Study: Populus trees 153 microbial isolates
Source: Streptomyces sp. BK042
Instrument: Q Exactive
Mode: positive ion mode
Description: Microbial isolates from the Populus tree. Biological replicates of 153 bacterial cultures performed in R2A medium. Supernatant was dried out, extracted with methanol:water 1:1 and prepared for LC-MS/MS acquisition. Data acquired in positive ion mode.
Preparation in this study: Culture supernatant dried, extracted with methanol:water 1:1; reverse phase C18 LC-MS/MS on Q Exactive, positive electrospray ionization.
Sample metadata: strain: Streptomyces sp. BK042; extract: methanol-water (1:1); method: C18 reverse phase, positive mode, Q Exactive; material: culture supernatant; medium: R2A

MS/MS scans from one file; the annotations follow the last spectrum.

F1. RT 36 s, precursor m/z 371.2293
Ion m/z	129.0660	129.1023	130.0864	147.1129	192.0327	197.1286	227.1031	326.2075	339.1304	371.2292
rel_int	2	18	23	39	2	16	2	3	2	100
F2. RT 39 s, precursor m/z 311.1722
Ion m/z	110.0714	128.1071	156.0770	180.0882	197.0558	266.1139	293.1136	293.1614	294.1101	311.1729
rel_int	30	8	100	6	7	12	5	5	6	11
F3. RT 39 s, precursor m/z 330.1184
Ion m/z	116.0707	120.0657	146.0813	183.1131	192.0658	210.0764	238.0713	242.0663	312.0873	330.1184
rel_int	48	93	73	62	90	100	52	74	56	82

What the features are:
F1 (371.2293): C17H31N4O5+; most likely C17H30N4O5 as [M+H]+. No structure assigned.
Peak formulas, by exact mass: m/z 129.0660 C5H9N2O2+; m/z 129.1023 C6H13N2O+; m/z 130.0864 C6H12NO2+; m/z 147.1129 C6H15N2O2+; m/z 197.1286 C10H17N2O2+ (C7H14N2O3 lost); m/z 227.1031 C10H15N2O4+ (C7H16N2O lost); m/z 326.2075 C16H28N3O4+ (CH3NO lost); m/z 371.2292 precursor
Possible structures for C17H30N4O5 [M+H]+ (probability): Pyroglutamylisoleucyllysine, CCC(C)C(NC(=O)C1CCC(=O)N1)C(=O)NC(CCCCN)C(=O)O, p=0.24; PyroGlu-Leu-Lys, CC(C)CC(NC(=O)C1CCC(=O)N1)C(=O)NC(CCCCN)C(=O)O, p=0.18; other, p=0.58
F2 (311.1722): C14H23N4O4+; most likely C14H22N4O4 as [M+H]+. No structure assigned. Class: Carboxylic acids and derivatives.
Peak formulas, by exact mass: m/z 110.0714 C5H8N3+; m/z 128.1071 C7H14NO+ (C7H9N3O3 lost); m/z 156.0770 C6H10N3O2+ (C8H13NO2 lost); m/z 197.0558 C8H9N2O4+ (C6H14N2 lost); m/z 266.1139 C12H16N3O4+ (C2H7N lost); m/z 293.1614 C14H21N4O3+ (H2O lost); m/z 311.1729 precursor
F3 (330.1184): Ion formula probably C14H20NO8+.
Peak formulas, by exact mass: m/z 116.0707 C5H10NO2+; m/z 120.0657 C4H10NO3+; m/z 146.0813 C6H12NO3+ (C8H8O5 lost); m/z 192.0658 C10H10NO3+ (C4H10O5 lost); m/z 210.0764 C10H12NO4+ (C4H8O4 lost); m/z 238.0713 C11H12NO5+ (C3H8O3 lost); m/z 242.0663 C10H12NO6+ (C4H8O2 lost); m/z 330.1184 precursor
